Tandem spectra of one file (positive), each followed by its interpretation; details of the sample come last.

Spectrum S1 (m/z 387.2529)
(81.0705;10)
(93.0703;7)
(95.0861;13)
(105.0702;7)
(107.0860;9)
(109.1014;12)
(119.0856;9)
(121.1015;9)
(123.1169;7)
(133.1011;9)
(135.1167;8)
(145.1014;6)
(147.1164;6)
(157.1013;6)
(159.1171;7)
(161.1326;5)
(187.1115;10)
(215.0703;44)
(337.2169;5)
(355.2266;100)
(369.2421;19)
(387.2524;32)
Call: Composition C24H35O4+; not identified further. Estimated probability 1.00. Elutes at 645 s.
Peak formulas, by exact mass: 387.2524 precursor; 369.2421 C24H33O3+ (loss of H2O); 355.2266 C23H31O3+ (loss of CH4O); 337.2169 C23H29O2+ (loss of CH6O2); 215.0703 C13H11O3+ (loss of C11H24O); 187.1115 C13H15O+; 161.1326 C12H17+; 159.1171 C12H15+; 157.1013 C12H13+; 147.1164 C11H15+; 145.1014 C11H13+; 135.1167 C10H15+; 123.1169 C9H15+; 121.1015 C9H13+; 119.0856 C9H11+; 109.1014 C8H13+; 107.0860 C8H11+; 105.0702 C8H9+; 95.0861 C7H11+; 93.0703 C7H9+; 81.0705 C6H9+

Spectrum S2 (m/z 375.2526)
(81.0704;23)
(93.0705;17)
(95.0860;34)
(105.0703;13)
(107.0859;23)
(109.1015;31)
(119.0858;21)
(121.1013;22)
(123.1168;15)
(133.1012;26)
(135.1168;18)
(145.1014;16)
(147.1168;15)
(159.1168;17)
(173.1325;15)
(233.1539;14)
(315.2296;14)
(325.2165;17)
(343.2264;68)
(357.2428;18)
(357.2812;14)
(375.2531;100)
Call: Composition C23H35O4+; not identified further. Estimated probability 1.00. Elutes at 646 s.
Chance of each structure for C23H34O4 [M+H]+: Rostafuroxin, CC12CCC(O)CC1CCC1C2CCC2(C)C(O)(c3ccoc3)CCC12O 13%; Calcitroate, C=C1C(=CC=C2CCCC3(C)C2CCC3C(C)CC(=O)O)CC(O)CC1O 5%; none of these 82%
Peak formulas, by exact mass: 375.2531 precursor; 357.2428 C23H33O3+ (loss of H2O); 343.2264 C22H31O3+ (loss of CH4O); 325.2165 C22H29O2+ (loss of CH6O2); 233.1539 C15H21O2+ (loss of C8H14O2); 173.1325 C13H17+; 159.1168 C12H15+; 147.1168 C11H15+; 145.1014 C11H13+; 135.1168 C10H15+; 123.1168 C9H15+; 121.1013 C9H13+; 119.0858 C9H11+; 109.1015 C8H13+; 107.0859 C8H11+; 105.0703 C8H9+; 95.0860 C7H11+; 93.0705 C7H9+; 81.0704 C6H9+

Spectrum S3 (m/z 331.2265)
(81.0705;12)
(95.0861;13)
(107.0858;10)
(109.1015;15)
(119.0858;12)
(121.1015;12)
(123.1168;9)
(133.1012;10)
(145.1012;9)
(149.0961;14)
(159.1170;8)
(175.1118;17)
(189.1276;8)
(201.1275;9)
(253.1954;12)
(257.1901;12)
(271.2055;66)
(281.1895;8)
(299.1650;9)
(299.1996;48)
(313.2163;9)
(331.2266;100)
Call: Composition C21H31O3+; not identified further. Estimated probability 1.00. Elutes at 647 s.
Peak formulas, by exact mass: 331.2266 precursor; 313.2163 C21H29O2+ (loss of H2O); 281.1895 C20H25O+ (loss of CH6O2); 271.2055 C19H27O+ (loss of C2H4O2); 257.1901 C18H25O+ (loss of C3H6O2); 253.1954 C19H25+ (loss of C2H6O3); 201.1275 C14H17O+ (loss of C7H14O2); 189.1276 C13H17O+ (loss of C8H14O2); 175.1118 C12H15O+ (loss of C9H16O2); 159.1170 C12H15+ (loss of C9H16O3); 149.0961 C10H13O+ (loss of C11H18O2); 145.1012 C11H13+ (loss of C10H18O3); 123.1168 C9H15+; 121.1015 C9H13+; 119.0858 C9H11+; 109.1015 C8H13+; 107.0858 C8H11+; 95.0861 C7H11+; 81.0705 C6H9+

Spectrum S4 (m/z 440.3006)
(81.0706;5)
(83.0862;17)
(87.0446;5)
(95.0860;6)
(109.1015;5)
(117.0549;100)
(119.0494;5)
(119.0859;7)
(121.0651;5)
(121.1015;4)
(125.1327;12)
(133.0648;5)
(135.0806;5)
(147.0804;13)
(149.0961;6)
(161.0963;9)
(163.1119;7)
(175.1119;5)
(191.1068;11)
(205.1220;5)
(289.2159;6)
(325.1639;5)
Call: Ion C24H42NO6+, likely [M+NH4]+ of C24H38O6; structure open. Estimated probability 0.96. Elutes at 648 s.
Peak formulas, by exact mass: 325.1639 C17H25O6+ (loss of C7H17N); 289.2159 C19H29O2+ (loss of C5H13NO4); 205.1220 C13H17O2+; 191.1068 C12H15O2+; 175.1119 C12H15O+; 163.1119 C11H15O+; 161.0963 C11H13O+; 149.0961 C10H13O+; 147.0804 C10H11O+; 135.0806 C9H11O+; 133.0648 C9H9O+; 125.1327 C9H17+; 121.1015 C9H13+; 121.0651 C8H9O+; 119.0859 C9H11+; 119.0494 C8H7O+; 117.0549 C5H9O3+; 109.1015 C8H13+; 95.0860 C7H11+; 87.0446 C4H7O2+; 83.0862 C6H11+; 81.0706 C6H9+

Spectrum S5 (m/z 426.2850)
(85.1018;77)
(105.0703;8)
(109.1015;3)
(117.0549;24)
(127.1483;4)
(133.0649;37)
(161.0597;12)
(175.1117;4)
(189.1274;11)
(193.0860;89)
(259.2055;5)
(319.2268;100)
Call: Ion C23H40NO6+, likely [M+NH4]+ of C23H36O6; structure open. Estimated probability 0.92. Elutes at 650 s.
Peak formulas, by exact mass: 319.2268 C20H31O3+ (loss of C3H9NO3); 259.2055 C18H27O+ (loss of C5H13NO5); 193.0860 C11H13O3+; 189.1274 C13H17O+; 175.1117 C12H15O+; 161.0597 C10H9O2+; 133.0649 C9H9O+; 117.0549 C5H9O3+; 105.0703 C8H9+; 85.1018 C6H13+

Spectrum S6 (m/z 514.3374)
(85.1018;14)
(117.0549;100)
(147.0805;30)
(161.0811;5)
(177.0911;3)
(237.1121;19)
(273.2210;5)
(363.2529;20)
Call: Ion C27H48NO8+, likely [M+NH4]+ of C27H44O8; structure open. Estimated probability 0.96. Elutes at 651 s.
Peak formulas, by exact mass: 363.2529 C22H35O4+ (loss of C5H13NO4); 273.2210 C19H29O+; 237.1121 C13H17O4+; 161.0811 C7H13O4+; 147.0805 C10H11O+; 117.0549 C5H9O3+; 85.1018 C6H13+

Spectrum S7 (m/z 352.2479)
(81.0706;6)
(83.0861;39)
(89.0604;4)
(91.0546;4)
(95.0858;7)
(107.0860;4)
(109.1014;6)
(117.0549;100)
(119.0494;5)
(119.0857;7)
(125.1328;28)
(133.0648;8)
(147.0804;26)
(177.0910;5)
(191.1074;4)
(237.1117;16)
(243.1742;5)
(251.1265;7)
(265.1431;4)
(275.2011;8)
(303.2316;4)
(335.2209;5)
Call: Ion C20H34NO4+, likely [M+NH4]+ of C20H30O4; structure open. Estimated probability 0.95. Elutes at 653 s.
Peak formulas, by exact mass: 275.2011 C18H27O2+ (loss of C2H7NO2); 243.1742 C17H23O+ (loss of C3H11NO3); 237.1117 C13H17O4+ (loss of C7H17N); 191.1074 C12H15O2+ (loss of C8H19NO2); 177.0910 C11H13O2+ (loss of C9H21NO2); 147.0804 C10H11O+; 133.0648 C9H9O+; 125.1328 C9H17+; 119.0857 C9H11+; 119.0494 C8H7O+; 117.0549 C5H9O3+; 109.1014 C8H13+; 95.0858 C7H11+; 91.0546 C7H7+; 83.0861 C6H11+; 81.0706 C6H9+

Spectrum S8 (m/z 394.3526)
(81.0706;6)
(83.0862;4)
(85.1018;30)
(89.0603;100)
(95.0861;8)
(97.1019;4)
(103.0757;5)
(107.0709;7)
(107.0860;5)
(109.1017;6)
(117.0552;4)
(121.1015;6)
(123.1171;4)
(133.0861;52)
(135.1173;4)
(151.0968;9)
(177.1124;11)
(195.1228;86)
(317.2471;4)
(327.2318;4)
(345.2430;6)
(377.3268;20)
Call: Ion C21H48NO5+, likely [M+NH4]+ of C21H44O5; structure open. Likely class: Organooxygen compounds. Estimated probability 0.92. Elutes at 659 s.
Chance of each structure for C21H44O5 [M+NH4]+: 2-[2-[2-(2-tridecoxyethoxy)ethoxy]ethoxy]ethanol, CCCCCCCCCCCCCOCCOCCOCCOCCO 13%; 2-[2-[2-(2-tridecan-7-yloxyethoxy)ethoxy]ethoxy]ethanol, CCCCCCC(CCCCCC)OCCOCCOCCOCCO 6%; CCCCCCCCCCCC(C)OCCOCCOCCOCCO (in silico) 4%; none of these 77%
Peak formulas, by exact mass: 377.3268 C21H45O5+ (loss of NH3); 195.1228 C8H19O5+ (loss of C13H29N); 151.0968 C6H15O4+; 123.1171 C9H15+; 121.1015 C9H13+; 109.1017 C8H13+; 107.0860 C8H11+; 107.0709 C4H11O3+; 103.0757 C5H11O2+; 95.0861 C7H11+; 85.1018 C6H13+; 83.0862 C6H11+; 81.0706 C6H9+

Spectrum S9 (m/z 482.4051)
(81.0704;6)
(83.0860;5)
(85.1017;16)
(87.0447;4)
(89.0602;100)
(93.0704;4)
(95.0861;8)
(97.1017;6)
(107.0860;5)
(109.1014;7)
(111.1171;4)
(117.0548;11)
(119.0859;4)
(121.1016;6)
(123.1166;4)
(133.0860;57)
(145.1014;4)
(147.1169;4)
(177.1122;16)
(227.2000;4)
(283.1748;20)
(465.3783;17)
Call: Ion C25H56NO7+, likely [M+NH4]+ of C25H52O7; structure open. Likely class: Organooxygen compounds. Estimated probability 0.94. Elutes at 661 s.
Chance of each structure for C25H52O7 [M+NH4]+: CCCCCCCCCCCCCOCCOCCOCCOCCOCCOCCO 30%; CC(C)CCCCCCCCCCOCCOCCOCCOCCOCCOCCO 9%; none of these 61%
Peak formulas, by exact mass: 465.3783 C25H53O7+ (loss of NH3); 283.1748 C12H27O7+ (loss of C13H29N); 227.2000 C14H27O2+; 121.1016 C9H13+; 119.0859 C9H11+; 117.0548 C5H9O3+; 111.1171 C8H15+; 109.1014 C8H13+; 107.0860 C8H11+; 97.1017 C7H13+; 95.0861 C7H11+; 85.1017 C6H13+; 83.0860 C6H11+; 81.0704 C6H9+

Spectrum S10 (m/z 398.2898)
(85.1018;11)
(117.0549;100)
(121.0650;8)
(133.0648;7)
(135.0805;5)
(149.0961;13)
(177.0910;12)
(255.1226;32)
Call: Ion C22H40NO5+, likely [M+NH4]+ of C22H36O5; structure open. Likely class: Phenol ethers. Estimated probability 0.99. Elutes at 663 s.
Peak formulas, by exact mass: 255.1226 C13H19O5+ (loss of C9H21N); 177.0910 C11H13O2+; 149.0961 C10H13O+; 135.0805 C9H11O+; 133.0648 C9H9O+; 121.0650 C8H9O+; 117.0549 C5H9O3+; 85.1018 C6H13+

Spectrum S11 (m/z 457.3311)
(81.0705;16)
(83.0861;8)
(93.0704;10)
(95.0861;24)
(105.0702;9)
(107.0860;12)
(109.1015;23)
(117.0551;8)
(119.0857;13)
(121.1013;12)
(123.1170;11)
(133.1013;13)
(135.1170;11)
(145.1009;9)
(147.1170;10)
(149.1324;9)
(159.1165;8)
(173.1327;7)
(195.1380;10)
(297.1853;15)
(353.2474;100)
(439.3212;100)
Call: Composition C29H45O4+; not identified further. Estimated probability 0.99. Elutes at 666 s.
Peak formulas, by exact mass: 439.3212 C29H43O3+ (loss of H2O); 353.2474 C24H33O2+ (loss of C5H12O2); 297.1853 C20H25O2+ (loss of C9H20O2); 195.1380 C12H19O2+; 173.1327 C13H17+; 159.1165 C12H15+; 149.1324 C11H17+; 147.1170 C11H15+; 145.1009 C11H13+; 135.1170 C10H15+; 123.1170 C9H15+; 121.1013 C9H13+; 119.0857 C9H11+; 117.0551 C5H9O3+; 109.1015 C8H13+; 107.0860 C8H11+; 105.0702 C8H9+; 95.0861 C7H11+; 93.0704 C7H9+; 83.0861 C6H11+; 81.0705 C6H9+

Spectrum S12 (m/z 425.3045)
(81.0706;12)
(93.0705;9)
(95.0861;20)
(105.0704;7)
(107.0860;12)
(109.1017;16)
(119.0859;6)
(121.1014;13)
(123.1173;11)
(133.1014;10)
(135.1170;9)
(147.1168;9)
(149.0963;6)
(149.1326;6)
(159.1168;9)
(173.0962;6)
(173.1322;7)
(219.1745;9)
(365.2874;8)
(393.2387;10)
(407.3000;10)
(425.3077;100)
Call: Ion formula probably C28H41O3+. Estimated probability 0.89. Elutes at 667 s.
Peak formulas, by exact mass: 425.3077 precursor; 219.1745 C15H23O+; 173.1322 C13H17+; 173.0962 C12H13O+; 159.1168 C12H15+; 149.1326 C11H17+; 149.0963 C10H13O+; 147.1168 C11H15+; 135.1170 C10H15+; 123.1173 C9H15+; 121.1014 C9H13+; 119.0859 C9H11+; 109.1017 C8H13+; 107.0860 C8H11+; 105.0704 C8H9+; 95.0861 C7H11+; 93.0705 C7H9+; 81.0706 C6H9+

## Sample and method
Source given for the study: environmental samples
MS platform: Q Exactive
Preparation in this study: Seawater solid-phase extraction on PPL cartridges, analysed by untargeted LC-MS/MS on a Q Exactive.
Extract: PPL solid-phase extraction
Material: coastal sea water DOM
Study: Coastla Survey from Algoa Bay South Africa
